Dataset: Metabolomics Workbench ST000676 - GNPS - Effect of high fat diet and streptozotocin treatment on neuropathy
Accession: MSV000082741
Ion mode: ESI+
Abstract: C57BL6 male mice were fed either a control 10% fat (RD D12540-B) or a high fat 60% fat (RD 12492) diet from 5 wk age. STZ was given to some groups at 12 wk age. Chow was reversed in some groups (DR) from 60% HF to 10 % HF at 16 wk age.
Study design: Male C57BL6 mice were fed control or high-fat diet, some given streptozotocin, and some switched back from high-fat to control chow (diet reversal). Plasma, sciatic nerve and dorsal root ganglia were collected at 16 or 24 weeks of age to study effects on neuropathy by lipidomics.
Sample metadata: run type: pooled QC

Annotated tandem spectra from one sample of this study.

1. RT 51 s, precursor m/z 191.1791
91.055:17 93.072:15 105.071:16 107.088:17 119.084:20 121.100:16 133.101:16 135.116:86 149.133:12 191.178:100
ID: The ion is C14H23+.
Peak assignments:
191.178 = precursor
149.133 = C11H17+ (loss of C3H6)
135.116 = C10H15+ (loss of C4H8)
133.101 = C10H13+ (loss of C4H10)
121.100 = C9H13+ (loss of C5H10)
119.084 = C9H11+ (loss of C5H12)
105.071 = C8H9+ (loss of C6H14)
91.055 = C7H7+ (loss of C7H16)

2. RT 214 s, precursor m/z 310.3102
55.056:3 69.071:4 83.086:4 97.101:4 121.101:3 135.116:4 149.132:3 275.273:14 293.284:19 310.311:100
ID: The ion is C20H40NO+.
Peak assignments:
310.311 = precursor
293.284 = C20H37O+ (loss of NH3)
275.273 = C20H35+ (loss of H2O + NH3)
149.132 = C11H17+ (loss of C9H23NO)
135.116 = C10H15+ (loss of C10H25NO)
121.101 = C9H13+ (loss of C11H27NO)
97.101 = C7H13+
83.086 = C6H11+

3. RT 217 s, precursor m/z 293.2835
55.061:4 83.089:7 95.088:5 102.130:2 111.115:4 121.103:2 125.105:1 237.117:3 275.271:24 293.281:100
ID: Ion C20H37O+, likely [M+H]+ of C20H36O; structure open.
Peak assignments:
293.281 = precursor
275.271 = C20H35+ (loss of H2O)

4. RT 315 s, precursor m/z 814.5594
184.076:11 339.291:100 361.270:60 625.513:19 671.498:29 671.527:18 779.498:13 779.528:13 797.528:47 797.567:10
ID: The ion is C44H81NO10P+.
Peak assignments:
797.528 = C44H78O10P+ (loss of NH3)
671.527 = C42H71O6+ (loss of C2H10NO4P)
671.498 = C38H72O7P+ (loss of C6H9NO3)
184.076 = C12H10NO+

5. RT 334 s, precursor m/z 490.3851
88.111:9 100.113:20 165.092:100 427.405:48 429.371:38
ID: The ion is C30H52NO4+.
Peak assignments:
429.371 = C29H49O2+ (loss of CH3NO2)
165.092 = C10H13O2+
88.111 = C5H14N+

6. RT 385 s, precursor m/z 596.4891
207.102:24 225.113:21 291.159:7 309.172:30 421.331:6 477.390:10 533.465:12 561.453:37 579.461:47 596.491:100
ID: Ion formula probably C35H66NO6+.
Peak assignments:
596.491 = precursor
579.461 = C35H63O6+ (loss of NH3)
561.453 = C35H61O5+ (loss of H2O + NH3)
477.390 = C30H53O4+ (loss of C5H13NO2)
421.331 = C26H45O4+ (loss of C9H21NO2)
291.159 = C17H23O4+
225.113 = C12H17O4+
207.102 = C12H15O3+

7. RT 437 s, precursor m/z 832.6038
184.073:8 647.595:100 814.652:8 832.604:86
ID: Fragments are those of a phosphatidylserine. Mass fits PS 39:1, C45H86NO10P, as [M+H]+. Only the total of carbons and double bonds is known.
Peak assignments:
832.604 = precursor
647.595 = C42H79O4+ (loss of C3H8NO6P)

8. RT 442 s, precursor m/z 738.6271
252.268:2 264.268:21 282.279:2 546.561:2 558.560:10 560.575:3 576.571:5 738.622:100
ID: The ion is C44H84NO7+.
Peak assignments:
738.622 = precursor
576.571 = C38H74NO2+ (loss of C6H10O5)
560.575 = C38H74NO+ (loss of C6H10O6)
558.560 = C38H72NO+ (loss of C6H12O6)
546.561 = C37H72NO+ (loss of C7H12O6)
282.279 = C18H36NO+
264.268 = C18H34N+
252.268 = C17H34N+

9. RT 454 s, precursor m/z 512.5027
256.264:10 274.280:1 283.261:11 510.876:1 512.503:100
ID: The ion is C32H66NO3+.
Peak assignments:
512.503 = precursor
283.261 = C18H35O2+
256.264 = C16H34NO+

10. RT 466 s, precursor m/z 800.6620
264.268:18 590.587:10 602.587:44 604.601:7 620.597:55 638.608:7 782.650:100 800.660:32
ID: The ion is C46H90NO9+.
Peak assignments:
800.660 = precursor
782.650 = C46H88NO8+ (loss of H2O)
638.608 = C40H80NO4+ (loss of C6H10O5)
620.597 = C40H78NO3+ (loss of C6H12O6)
604.601 = C40H78NO2+ (loss of C6H12O7)
602.587 = C40H76NO2+ (loss of C6H14O7)
590.587 = C39H76NO2+
264.268 = C18H34N+

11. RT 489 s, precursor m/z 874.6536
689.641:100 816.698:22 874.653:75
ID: The ion is C48H93NO10P+.
Peak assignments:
874.653 = precursor
689.641 = C45H85O4+ (loss of C3H8NO6P)

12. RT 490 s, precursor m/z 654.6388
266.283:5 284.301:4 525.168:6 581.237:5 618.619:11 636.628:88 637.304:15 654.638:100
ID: Ion C41H84NO4+, likely [M+H]+ of C41H83NO4; structure open. Likely class: Sphingolipids.
Peak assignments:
654.638 = precursor
636.628 = C41H82NO3+ (loss of H2O)
618.619 = C41H80NO2+ (loss of 2 H2O)
266.283 = C18H36N+

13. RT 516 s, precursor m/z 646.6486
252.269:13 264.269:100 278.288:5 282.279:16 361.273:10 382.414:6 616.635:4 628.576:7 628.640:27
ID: The ion is C43H84NO2+. Likely class: Sphingolipids.
Peak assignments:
628.640 = C43H82NO+ (loss of H2O)
616.635 = C42H82NO+ (loss of CH2O)
282.279 = C18H36NO+
264.269 = C18H34N+
252.269 = C17H34N+

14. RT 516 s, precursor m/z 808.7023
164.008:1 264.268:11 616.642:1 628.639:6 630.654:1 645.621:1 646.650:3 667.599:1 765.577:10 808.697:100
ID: Ion C49H94NO7+, likely [M+H-H2O]+ of C49H95NO8; structure open.
Peak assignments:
808.697 = precursor
646.650 = C43H84NO2+ (loss of C6H10O5)
630.654 = C43H84NO+ (loss of C6H10O6)
628.639 = C43H82NO+ (loss of C6H12O6)
616.642 = C42H82NO+ (loss of C7H12O6)
264.268 = C18H34N+

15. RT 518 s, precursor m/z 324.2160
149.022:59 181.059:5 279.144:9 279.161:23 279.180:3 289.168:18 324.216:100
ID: The ion is C18H30NO4+. Likely class: Benzene and substituted derivatives.
Peak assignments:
324.216 = precursor
149.022 = C8H5O3+ (loss of C10H25NO)

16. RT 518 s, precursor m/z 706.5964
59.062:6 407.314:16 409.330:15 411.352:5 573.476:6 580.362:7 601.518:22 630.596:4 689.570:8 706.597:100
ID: The ion is C43H80NO6+.
Peak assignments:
706.597 = precursor
689.570 = C43H77O6+ (loss of NH3)
630.596 = C42H78O3+•
601.518 = C39H69O4+ (loss of C4H11NO2)
573.476 = C36H63NO4+•
409.330 = C25H45O4+
407.314 = C25H43O4+

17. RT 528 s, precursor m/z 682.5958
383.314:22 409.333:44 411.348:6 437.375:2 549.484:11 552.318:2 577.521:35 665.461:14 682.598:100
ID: The ion is C41H80NO6+. Likely class: Glycerolipids.
Peak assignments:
682.598 = precursor
549.484 = C35H65O4+ (loss of C6H15NO2)
411.348 = C25H47O4+
409.333 = C25H45O4+
383.314 = C23H43O4+

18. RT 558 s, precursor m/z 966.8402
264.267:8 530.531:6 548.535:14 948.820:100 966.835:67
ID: Ion C58H112NO9+, likely [M+H]+ of C58H111NO9; structure open.
Candidates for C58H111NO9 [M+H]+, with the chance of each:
0.17 CCCCCCCCCCCCCC=CC(O)C(COC1OC(CO)C(O)C(O)C1OC(=O)CCCCCCCCCCCCCCC)NC(=O)CCCCCCCCCCCCCCCCC (in silico)
0.03 CCCCCCCCCCCCCC=CC(O)C(COC1OC(COC(=O)CCCCCCCCCCCCCCC)C(O)C(O)C1O)NC(=O)CCCCCCCCCCCCCCCCC (in silico)
0.80 none of these
Peak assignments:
966.835 = precursor
948.820 = C58H110NO8+ (loss of H2O)
264.267 = C18H34N+

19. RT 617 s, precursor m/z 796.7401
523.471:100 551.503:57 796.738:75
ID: Ion C49H98NO6+, likely [M+NH4]+ of C49H94O6; structure open.
Peak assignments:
796.738 = precursor
551.503 = C35H67O4+
523.471 = C33H63O4+

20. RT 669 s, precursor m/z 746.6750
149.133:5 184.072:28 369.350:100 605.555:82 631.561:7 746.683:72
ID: The ion is C51H88NO2+.
Peak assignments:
746.683 = precursor
605.555 = C42H71NO+•
369.350 = C27H45+
149.133 = C11H17+

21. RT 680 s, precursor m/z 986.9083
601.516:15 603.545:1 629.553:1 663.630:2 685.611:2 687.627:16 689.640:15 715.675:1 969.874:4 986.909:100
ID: The ion is C63H120NO6+. Likely class: Glycerolipids.
Peak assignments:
986.909 = precursor
715.675 = C44H91O6+
689.640 = C45H85O4+
687.627 = C45H83O4+
685.611 = C45H81O4+
663.630 = C43H83O4+
629.553 = C41H73O4+
601.516 = C39H69O4+

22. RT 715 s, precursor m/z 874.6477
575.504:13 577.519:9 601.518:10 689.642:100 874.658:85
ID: The ion is C48H93NO10P+.
Peak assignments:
874.658 = precursor
689.642 = C45H85O4+ (loss of C3H8NO6P)
601.518 = C39H69O4+
577.519 = C37H69O4+
575.504 = C37H67O4+
